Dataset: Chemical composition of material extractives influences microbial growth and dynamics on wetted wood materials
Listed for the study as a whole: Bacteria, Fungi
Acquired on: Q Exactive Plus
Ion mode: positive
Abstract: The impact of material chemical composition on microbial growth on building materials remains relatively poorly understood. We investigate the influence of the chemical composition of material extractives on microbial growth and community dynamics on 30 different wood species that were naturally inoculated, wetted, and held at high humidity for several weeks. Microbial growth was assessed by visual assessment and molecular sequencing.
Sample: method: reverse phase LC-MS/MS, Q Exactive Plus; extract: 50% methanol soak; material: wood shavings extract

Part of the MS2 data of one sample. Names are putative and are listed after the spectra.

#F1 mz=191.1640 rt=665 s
57.0700 | 11.2 = C4H9+
59.0493 | 100.0 = C3H7O+
59.9398 | 8.5
73.0648 | 7.5 = C4H9O+
101.0597 | 12.5 = C5H9O2+ loss of C5H14O
108.9041 | 6.4
149.0232 | 11.4
150.0270 | 6.0
173.0965 | 5.1
#F2 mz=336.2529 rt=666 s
79.0540 | 4.9 = C6H7+
81.0697 | 16.2 = C6H9+
93.0697 | 19.7 = C7H9+
95.0854 | 27.8 = C7H11+
105.0703 | 10.7 = C8H9+
107.0855 | 21.1 = C8H11+
109.1010 | 44.2 = C8H13+
119.0857 | 14.0 = C9H11+
121.1010 | 21.9 = C9H13+
123.1164 | 18.1 = C9H15+
125.0960 | 16.1 = C8H13O+
131.0854 | 5.6 = C10H11+
133.1011 | 27.9 = C10H13+
135.0804 | 5.5
135.1167 | 18.1 = C10H15+
145.1010 | 15.2 = C11H13+
147.1165 | 52.0 = C11H15+
149.1318 | 6.5 = C11H17+
151.1115 | 8.2 = C10H15O+
159.1168 | 21.1 = C12H15+
161.1325 | 20.2 = C12H17+
173.1322 | 16.6 = C13H17+
193.1225 | 31.3 = C12H17O2+
199.1481 | 20.6
205.1220 | 6.6 = C13H17O2+
213.1640 | 5.9
227.1792 | 5.2
243.2108 | 5.6
254.1975 | 5.7
255.2101 | 100.0 = C19H27+ loss of CH7NO3
256.2126 | 6.2
271.2053 | 12.4
273.2211 | 44.5
283.2051 | 16.0 = C20H27O+ loss of 2 H2O + NH3
301.2163 | 50.9 = C20H29O2+ loss of H2O + NH3
319.2254 | 14.5
#F3 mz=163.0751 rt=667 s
55.0544 | 5.4 = C4H7+
57.0700 | 20.6
89.0595 | 27.2
105.0335 | 100.0 = C7H5O+ loss of C3H6O
105.0693 | 4.1 = C8H9+ loss of C2H2O2
106.0371 | 5.2
107.0853 | 5.9 = C8H11+ loss of C2O2
121.0648 | 4.5 = C8H9O+ loss of C2H2O
131.0498 | 12.2 = C9H7O+ loss of CH4O
135.0803 | 4.8 = C9H11O+ loss of CO
163.0753 | 53.7 = C10H11O2+ (precursor)
#F4 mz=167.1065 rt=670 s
54.0469 | 4.9
59.0493 | 48.3 = C3H7O+
73.0647 | 100.0 = C4H9O+ loss of C6H6O
79.0541 | 30.8 = C6H7+ loss of C4H8O2
81.0696 | 10.9 = C6H9+ loss of C4H6O2
84.9594 | 9.8
89.0595 | 24.3
93.0697 | 27.3 = C7H9+ loss of C3H6O2
97.0290 | 5.7 = C5H5O2+ loss of C5H10
97.0649 | 5.5 = C6H9O+ loss of C4H6O
107.0852 | 47.0 = C8H11+ loss of C2H4O2
108.9613 | 9.5
109.0648 | 11.1 = C7H9O+ loss of C3H6O
111.0206 | 25.9
111.0804 | 7.8 = C7H11O+ loss of C3H4O
121.0282 | 36.3
121.0641 | 12.3 = C8H9O+ loss of C2H6O
121.1011 | 30.1 = C9H13+ loss of CH2O2
125.0598 | 8.0 = C7H9O2+ loss of C3H6
125.9642 | 15.5
126.9722 | 12.6
139.0753 | 7.6 = C8H11O2+ loss of C2H4
143.9664 | 6.4
149.0230 | 7.4
149.0595 | 40.5
149.0956 | 26.9 = C10H13O+ loss of H2O
151.0960 | 10.7
#F5 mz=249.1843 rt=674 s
113.9634 | 32.1
118.0774 | 25.5 = C9H10+•
133.1015 | 5.9 = C10H13+
161.0958 | 100.0 = C11H13O+ loss of C5H12O
#F6 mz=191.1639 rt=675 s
57.0701 | 15.5 = C4H9+
59.0493 | 100.0 = C3H7O+
73.0647 | 20.1 = C4H9O+
101.0596 | 18.7 = C5H9O2+ loss of C5H14O
108.9041 | 12.9
117.0364 | 10.9
149.0232 | 52.1
149.9304 | 10.8
150.0266 | 28.8
#F7 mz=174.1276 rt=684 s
55.0542 | 4.7 = C4H7+
82.0650 | 33.0 = C5H8N+ loss of C7H8
83.0854 | 17.2 = C6H11+ loss of C6H5N
105.0701 | 4.0 = C8H9+ loss of C4H7N
109.1011 | 5.8 = C8H13+ loss of C4H3N
111.0803 | 6.7
117.0359 | 4.0
132.0808 | 5.2 = C9H10N+ loss of C3H6
137.0592 | 4.9
154.0578 | 4.3
174.1276 | 100.0 = C12H16N+ (precursor)
#F8 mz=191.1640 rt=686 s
57.0701 | 15.8 = C4H9+
59.0493 | 100.0 = C3H7O+
73.0646 | 16.9 = C4H9O+
101.0597 | 18.8 = C5H9O2+ loss of C5H14O
108.9043 | 10.6
117.0366 | 9.7
149.0234 | 11.2
149.9305 | 7.3
150.0266 | 7.6
#F9 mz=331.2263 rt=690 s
75.0259 | 18.3
76.0253 | 7.3
77.0228 | 28.0 = C2H5O3+
91.0541 | 11.8 = C7H7+
149.0229 | 8.0 = C8H5O3+
149.0593 | 15.0 = C9H9O2+
149.0957 | 22.8 = C10H13O+
175.1113 | 15.0 = C12H15O+
187.1116 | 7.4 = C13H15O+
188.1152 | 6.8
189.1271 | 7.2 = C13H17O+
203.1060 | 16.3 = C13H15O2+
253.1950 | 7.6 = C19H25+ loss of C2H6O3
267.1723 | 5.7
271.2050 | 98.5 = C19H27O+ loss of C2H4O2
272.2083 | 14.1
331.2259 | 100.0 = C21H31O3+ (precursor)
#F10 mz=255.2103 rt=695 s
64.9807 | 4.6
72.9828 | 5.4
79.9085 | 4.8
95.0855 | 6.8 = C7H11+
105.0328 | 7.2
131.0852 | 13.2 = C10H11+
133.1010 | 6.9 = C10H13+
136.0029 | 5.3
147.1163 | 13.5 = C11H15+
163.0751 | 7.0
173.1322 | 100.0 = C13H17+ loss of C6H10
174.1357 | 7.2
185.1323 | 29.2 = C14H17+ loss of C5H10
214.2165 | 26.3
255.2099 | 38.8 = C19H27+ (precursor)
#F11 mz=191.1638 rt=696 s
57.0699 | 15.0 = C4H9+
59.0493 | 100.0 = C3H7O+
73.0646 | 19.8 = C4H9O+
75.0257 | 4.2
101.0595 | 16.8 = C5H9O2+ loss of C5H14O
108.9041 | 10.3
117.0364 | 13.4
149.0230 | 20.4
149.9306 | 10.4
150.0263 | 11.1
#F12 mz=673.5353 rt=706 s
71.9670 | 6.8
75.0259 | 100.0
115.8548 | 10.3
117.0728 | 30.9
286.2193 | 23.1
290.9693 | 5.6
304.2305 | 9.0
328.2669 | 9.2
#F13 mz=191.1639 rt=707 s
57.0699 | 13.7 = C4H9+
59.0493 | 100.0 = C3H7O+
73.0647 | 20.9 = C4H9O+
101.0594 | 11.7 = C5H9O2+ loss of C5H14O
105.9537 | 4.8
108.9039 | 12.5
117.0363 | 12.5
149.0230 | 19.0
149.9306 | 11.9
150.0267 | 10.4
#F14 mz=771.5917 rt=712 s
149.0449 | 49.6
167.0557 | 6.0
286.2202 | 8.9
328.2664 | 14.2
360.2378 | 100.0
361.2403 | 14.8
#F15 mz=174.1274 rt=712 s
79.0731 | 5.4
82.0650 | 12.8 = C5H8N+ loss of C7H8
82.9464 | 5.0
174.1276 | 100.0 = C12H16N+ (precursor)
#F16 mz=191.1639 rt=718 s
57.0701 | 9.2 = C4H9+
59.0493 | 100.0 = C3H7O+
73.0647 | 10.6 = C4H9O+
75.0257 | 5.8
75.1094 | 4.2
101.0595 | 9.3 = C5H9O2+ loss of C5H14O
105.9544 | 5.6
105.9629 | 10.3
108.9042 | 11.1
117.0364 | 16.6
124.9202 | 5.8
126.9837 | 5.1
141.9899 | 5.3
149.0236 | 16.7
150.0268 | 8.1
174.9808 | 6.4
179.9365 | 6.6
#F17 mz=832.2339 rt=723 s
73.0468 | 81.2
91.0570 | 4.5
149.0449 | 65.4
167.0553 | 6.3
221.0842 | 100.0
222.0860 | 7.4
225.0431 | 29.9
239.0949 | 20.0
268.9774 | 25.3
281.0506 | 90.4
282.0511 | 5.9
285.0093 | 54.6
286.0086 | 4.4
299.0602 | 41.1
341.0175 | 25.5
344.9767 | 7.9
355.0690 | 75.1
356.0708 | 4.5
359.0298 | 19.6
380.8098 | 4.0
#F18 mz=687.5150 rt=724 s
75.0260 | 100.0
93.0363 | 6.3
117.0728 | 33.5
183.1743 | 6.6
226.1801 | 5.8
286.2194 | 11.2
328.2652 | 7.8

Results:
F1 (191.1640): C10H23O3+; most likely C10H22O3 as [M+H]+. No structure assigned. Class: Organooxygen compounds.
Chance of each structure for C10H22O3 [M+H]+: 1-(1-butoxypropan-2-yloxy)propan-2-ol, CCCCOCC(C)OCC(C)O: 0.17; 3-(3-butoxypropoxy)propan-1-ol, CCCCOCCCOCCCO (in silico): 0.03; none of these: 0.80
F2 (336.2529): Level 3: related to the [M+NH4]+ ion of 6-acetyloxy-7-ethenyl-1,4a,7-trimethyl-3,4,4b,5,6,8,10,10a-octahydro-2H-phenanthrene-1-carboxylic acid, C=CC1(C)CC2=CCC3C(C)(C(=O)O)CCCC3(C)C2CC1OC(C)=O, with -C2H2O (-42.0106 Da). Ion C20H34NO3+, neutral C20H30O3. The formula is firmer than the structure.
F3 (163.0751): Composition C10H11O2+; not identified further.
F4 (167.1065): Composition C10H15O2+; not identified further.
F5 (249.1843): Composition C16H25O2+; not identified further. May be an in-source fragment.
F6 (191.1639): C10H23O3+; most likely C10H22O3 as [M+H]+. No structure assigned. Class: Organooxygen compounds.
Chance of each structure for C10H22O3 [M+H]+: 1-(1-butoxypropan-2-yloxy)propan-2-ol, CCCCOCC(C)OCC(C)O: 0.17; 3-(3-butoxypropoxy)propan-1-ol, CCCCOCCCOCCCO (in silico): 0.03; none of these: 0.80
F7 (174.1276): C12H16N+; most likely C12H15N as [M+H]+. No structure assigned.
Chance of each structure for C12H15N [M+H]+: 4-(2-methylphenyl)-2,3,4,5-tetrahydropyridine, Cc1ccccc1C1CC=NCC1: 0.05; 6-(3-methylphenyl)-2,3,4,5-tetrahydropyridine, Cc1cccc(C2=NCCCC2)c1: 0.05; C1=CC(Cc2ccccc2)CCN1 (in silico): 0.03; none of these: 0.87
F8 (191.1640): C10H23O3+; most likely C10H22O3 as [M+H]+. No structure assigned.
Chance of each structure for C10H22O3 [M+H]+: 1-(1-butoxypropan-2-yloxy)propan-2-ol, CCCCOCC(C)OCC(C)O: 0.17; 3-(3-butoxypropoxy)propan-1-ol, CCCCOCCCOCCCO (in silico): 0.03; none of these: 0.80
F9 (331.2263): Composition C21H31O3+; not identified further.
Chance of each structure for C21H30O3 [M+H]+: CC(=O)OC1CCC2(C)C(CCC3C4=CCC(=O)C4(C)CCC32)C1: 0.09; CC(=O)OC1CCC2(C)C(CCC3C4=CC(=O)CC4(C)CCC32)C1: 0.08; Trestolone acetate, CC(=O)OC1CCC2C3C(C)CC4=CC(=O)CCC4C3CCC12C: 0.07; 15-Oxo-kaur-16-en-19-oic acid methyl ester, C=C1C(=O)C23CCC4C(C)(C(=O)OC)CCCC4(C)C2CCC1C3: 0.05; C=C1C(=O)C23CCC1CC2C1(C)CCCC(C)(C(=O)OC)C1CC3: 0.03; none of these: 0.68
F10 (255.2103): Composition C19H27+; not identified further.
Chance of each structure: C=C1CCCC2(C)c3ccc(C(C)C)cc3CCC12 as [M+H]+: 0.30; 18-Norabieta-8,11,13-trien-4-ol, CC(C)c1ccc2c(c1)CCC1C(C)(O)CCCC21C as [M+H-H2O]+: 0.28; C=C1CCC(C)C2c3ccc(C(C)C)cc3CCC12 as [M+H]+: 0.06; CC1=CCC2(C)c3ccc(C(C)C)cc3CCC2C1 as [M+H]+: 0.05; none of these: 0.31
F11 (191.1638): C10H23O3+; most likely C10H22O3 as [M+H]+. No structure assigned.
Chance of each structure for C10H22O3 [M+H]+: 1-(1-butoxypropan-2-yloxy)propan-2-ol, CCCCOCC(C)OCC(C)O: 0.17; 3-(3-butoxypropoxy)propan-1-ol, CCCCOCCCOCCCO (in silico): 0.03; none of these: 0.80
F12 (673.5353): No annotation.
F13 (191.1639): C10H23O3+; most likely C10H22O3 as [M+H]+. No structure assigned. Class: Organooxygen compounds.
Chance of each structure for C10H22O3 [M+H]+: 1-(1-butoxypropan-2-yloxy)propan-2-ol, CCCCOCC(C)OCC(C)O: 0.17; 3-(3-butoxypropoxy)propan-1-ol, CCCCOCCCOCCCO (in silico): 0.03; none of these: 0.80
F14 (771.5917): No confident match or formula.
F15 (174.1274): C12H16N+; most likely C12H15N as [M+H]+. No structure assigned.
F16 (191.1639): C10H23O3+; most likely C10H22O3 as [M+H]+. No structure assigned.
Chance of each structure for C10H22O3 [M+H]+: 1-(1-butoxypropan-2-yloxy)propan-2-ol, CCCCOCC(C)OCC(C)O: 0.17; 3-(3-butoxypropoxy)propan-1-ol, CCCCOCCCOCCCO (in silico): 0.03; none of these: 0.80
F17 (832.2339): No confident match or formula.
F18 (687.5150): Not annotated.
